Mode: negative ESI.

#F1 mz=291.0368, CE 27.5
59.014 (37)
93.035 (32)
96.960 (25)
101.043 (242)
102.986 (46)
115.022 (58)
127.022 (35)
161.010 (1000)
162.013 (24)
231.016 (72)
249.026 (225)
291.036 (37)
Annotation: C11H15O5S2- fits the precursor and fragments; [M-H]- of C11H16O5S2. Structure not assigned.

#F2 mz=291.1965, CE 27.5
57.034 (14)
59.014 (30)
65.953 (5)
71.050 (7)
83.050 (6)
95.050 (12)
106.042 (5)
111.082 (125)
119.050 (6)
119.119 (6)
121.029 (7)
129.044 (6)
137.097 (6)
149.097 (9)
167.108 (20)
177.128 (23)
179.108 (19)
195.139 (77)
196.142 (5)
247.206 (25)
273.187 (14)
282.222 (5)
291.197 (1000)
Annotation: Composition C18H27O3-; not identified further. Class: Fatty Acyls.

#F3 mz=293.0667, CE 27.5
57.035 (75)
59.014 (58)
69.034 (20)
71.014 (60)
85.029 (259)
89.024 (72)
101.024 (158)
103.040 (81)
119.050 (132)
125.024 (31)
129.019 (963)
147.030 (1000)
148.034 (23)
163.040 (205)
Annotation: Composition C14H13O7-; not identified further. Class: Cinnamic acids and derivatives.

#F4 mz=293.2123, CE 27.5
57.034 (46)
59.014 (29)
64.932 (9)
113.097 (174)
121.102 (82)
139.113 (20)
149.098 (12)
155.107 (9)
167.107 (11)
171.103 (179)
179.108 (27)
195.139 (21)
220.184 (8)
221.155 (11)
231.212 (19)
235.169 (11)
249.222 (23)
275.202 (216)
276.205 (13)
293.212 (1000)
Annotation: Composition C18H29O3-; not identified further. Class: Fatty Acyls.

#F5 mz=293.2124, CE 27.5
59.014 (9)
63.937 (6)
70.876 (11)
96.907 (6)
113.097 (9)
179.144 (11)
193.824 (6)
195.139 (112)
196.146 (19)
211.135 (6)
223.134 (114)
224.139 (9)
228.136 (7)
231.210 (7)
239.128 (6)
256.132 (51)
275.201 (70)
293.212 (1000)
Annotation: Diagnostic: 59.014 acetate or sugar cross-ring ion. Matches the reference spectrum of FA 18:3;O: C18H30O3, ion [M-H]-. Compound class: fatty acid. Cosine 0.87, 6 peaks.

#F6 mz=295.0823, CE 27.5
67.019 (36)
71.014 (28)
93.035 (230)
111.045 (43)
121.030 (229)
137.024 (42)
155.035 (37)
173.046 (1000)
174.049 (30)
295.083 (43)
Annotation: Composition C14H15O7-; not identified further. Class: Organooxygen compounds.

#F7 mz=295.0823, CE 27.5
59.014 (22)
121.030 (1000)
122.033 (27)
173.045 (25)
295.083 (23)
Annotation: Likely formula C14H16O7 ([M-H]-, ion C14H15O7-).
Chance of each structure for C14H16O7 [M-H]-: 3-benzoyloxy-1,4,5-trihydroxycyclohexane-1-carboxylic acid, O=C(OC1CC(O)(C(=O)O)CC(O)C1O)c1ccccc1 (in silico) (10%); (1,2,3,4-tetrahydroxy-6-oxocyclohexyl)methyl benzoate, O=C(OCC1(O)C(=O)CC(O)C(O)C1O)c1ccccc1 (4%); not listed (86%)

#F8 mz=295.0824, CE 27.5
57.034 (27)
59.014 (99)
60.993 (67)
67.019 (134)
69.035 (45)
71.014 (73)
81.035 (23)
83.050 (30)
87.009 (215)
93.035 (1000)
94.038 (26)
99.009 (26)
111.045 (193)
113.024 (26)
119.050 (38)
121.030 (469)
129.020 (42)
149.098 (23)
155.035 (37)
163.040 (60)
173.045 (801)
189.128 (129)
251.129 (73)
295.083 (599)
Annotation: Level 3: related to the [M-H]- ion of 4-O-Cinnamoylquinic acid, O=C(C=Cc1ccccc1)OC1C(O)CC(O)(C(=O)O)CC1O, with -C2H2 (-26.0157 Da). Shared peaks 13, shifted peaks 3. Formula C14H16O7, [M-H]-. Probably C2H2 fewer; the site is not known. Treat the relationship as a lead only. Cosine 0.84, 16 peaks.

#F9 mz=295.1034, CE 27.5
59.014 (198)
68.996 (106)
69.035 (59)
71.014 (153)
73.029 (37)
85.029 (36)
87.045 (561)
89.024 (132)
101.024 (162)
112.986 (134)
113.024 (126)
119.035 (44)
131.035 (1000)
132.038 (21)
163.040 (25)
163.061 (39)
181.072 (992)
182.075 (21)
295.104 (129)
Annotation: Likely formula C11H20O9 ([M-H]-, ion C11H19O9-).
Chance of each structure for C11H20O9 [M-H]-: O=C(O)CCCC(=O)OCC(O)C(O)C(O)C(O)CO (in silico) (12%); not listed (88%)

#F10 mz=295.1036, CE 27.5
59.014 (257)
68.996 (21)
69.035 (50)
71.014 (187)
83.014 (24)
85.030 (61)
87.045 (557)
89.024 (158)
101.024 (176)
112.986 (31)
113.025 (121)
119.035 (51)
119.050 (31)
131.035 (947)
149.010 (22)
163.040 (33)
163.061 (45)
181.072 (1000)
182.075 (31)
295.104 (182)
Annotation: Likely formula C11H20O9 ([M-H]-, ion C11H19O9-).
Chance of each structure for C11H20O9 [M-H]-: O=C(O)CCCC(=O)OCC(O)C(O)C(O)C(O)CO (in silico) (12%); not listed (88%)

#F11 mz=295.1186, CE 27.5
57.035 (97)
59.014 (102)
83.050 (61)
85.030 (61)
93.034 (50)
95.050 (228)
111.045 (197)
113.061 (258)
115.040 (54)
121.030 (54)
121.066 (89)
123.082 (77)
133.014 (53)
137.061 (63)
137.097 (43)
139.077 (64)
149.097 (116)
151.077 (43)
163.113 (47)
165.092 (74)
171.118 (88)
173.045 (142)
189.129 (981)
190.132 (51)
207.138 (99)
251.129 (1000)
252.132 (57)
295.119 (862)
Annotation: Likely formula C15H20O6 ([M-H]-, ion C15H19O6-). Class: Prenol lipids.
Chance of each structure for C15H20O6 [M-H]-: CC(C=CC1(O)C2(C)CC(O)CC1(C)C(=O)O2)=CC(=O)O (10%); not listed (90%)

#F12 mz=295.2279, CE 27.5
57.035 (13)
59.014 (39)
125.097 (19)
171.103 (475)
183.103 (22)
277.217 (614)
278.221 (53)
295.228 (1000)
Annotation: FA 18:2;O, C18H32O3, [M-H]- (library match). Belongs to fatty acid. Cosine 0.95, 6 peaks.

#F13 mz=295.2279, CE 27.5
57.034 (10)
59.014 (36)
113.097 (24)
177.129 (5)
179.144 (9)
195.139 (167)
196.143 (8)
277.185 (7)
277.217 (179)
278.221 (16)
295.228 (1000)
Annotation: Composition C18H31O3-; not identified further. Class: Fatty Acyls.

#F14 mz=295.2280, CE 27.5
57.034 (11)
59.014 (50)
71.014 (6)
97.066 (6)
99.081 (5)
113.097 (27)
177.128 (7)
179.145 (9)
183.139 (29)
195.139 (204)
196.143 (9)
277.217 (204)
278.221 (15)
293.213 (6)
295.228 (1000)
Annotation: Composition C18H31O3-; not identified further. Class: Fatty Acyls.

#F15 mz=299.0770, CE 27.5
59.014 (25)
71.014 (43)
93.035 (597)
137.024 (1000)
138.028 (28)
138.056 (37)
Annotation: Fragment formulas: 137.024 C7H5O3-, 93.035 C6H5O-. Likely formula C13H16O8 ([M-H]-, ion C13H15O8-). Class: Organooxygen compounds.
Chance of each structure for C13H16O8 [M-H]-: Benzoic acid + 1O, O-Hex, O=C(O)c1ccc(OC2OC(CO)C(O)C(O)C2O)cc1 (15%); not listed (85%)

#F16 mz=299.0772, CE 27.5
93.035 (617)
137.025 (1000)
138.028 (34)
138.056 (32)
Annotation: Likely formula C13H16O8 ([M-H]-, ion C13H15O8-). Class: Organooxygen compounds.
Chance of each structure for C13H16O8 [M-H]-: Benzoic acid + 1O, O-Hex, O=C(O)c1ccc(OC2OC(CO)C(O)C(O)C2O)cc1 (15%); not listed (85%)

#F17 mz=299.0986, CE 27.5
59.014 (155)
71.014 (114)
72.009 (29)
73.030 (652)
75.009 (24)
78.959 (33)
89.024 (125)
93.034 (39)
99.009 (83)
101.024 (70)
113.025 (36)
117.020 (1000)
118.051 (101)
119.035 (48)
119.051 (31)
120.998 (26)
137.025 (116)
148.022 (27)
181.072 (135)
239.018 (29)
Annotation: Fragments: 117.020 C4H5O4-, 73.030 C3H5O2-, 59.014 C2H3O2-. Likely formula C10H20O10 ([M-H]-, ion C10H19O10-).

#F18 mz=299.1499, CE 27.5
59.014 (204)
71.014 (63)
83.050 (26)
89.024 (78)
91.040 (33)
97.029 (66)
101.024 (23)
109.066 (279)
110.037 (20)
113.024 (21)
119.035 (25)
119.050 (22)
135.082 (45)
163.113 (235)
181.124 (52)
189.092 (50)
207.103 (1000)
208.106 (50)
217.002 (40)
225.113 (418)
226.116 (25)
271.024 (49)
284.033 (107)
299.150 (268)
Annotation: Composition C15H23O6-; not identified further.

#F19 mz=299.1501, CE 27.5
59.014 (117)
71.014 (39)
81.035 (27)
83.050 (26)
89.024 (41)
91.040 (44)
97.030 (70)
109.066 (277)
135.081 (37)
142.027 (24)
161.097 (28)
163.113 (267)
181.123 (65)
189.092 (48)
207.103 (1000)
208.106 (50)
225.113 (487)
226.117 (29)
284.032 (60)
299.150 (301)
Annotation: Composition C15H23O6-; not identified further.

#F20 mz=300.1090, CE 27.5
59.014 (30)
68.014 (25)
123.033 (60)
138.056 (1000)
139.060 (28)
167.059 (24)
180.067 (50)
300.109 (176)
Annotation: Fragments: 180.067 C9H10NO3-, 138.056 C7H8NO2-. Composition C13H18NO7-; not identified further.

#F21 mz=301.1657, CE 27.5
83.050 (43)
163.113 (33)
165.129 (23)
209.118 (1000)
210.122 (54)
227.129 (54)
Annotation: Likely formula C15H26O6 ([M-H]-, ion C15H25O6-).

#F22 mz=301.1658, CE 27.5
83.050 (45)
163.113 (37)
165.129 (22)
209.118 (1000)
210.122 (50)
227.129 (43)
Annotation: Likely formula C15H26O6 ([M-H]-, ion C15H25O6-).

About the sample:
Study organism: Gardenia jasminoides
Instrument: Q Exactive
Dataset: Reference metabolome of Gardenia jasminoides, several tissues, redundant spectra removed
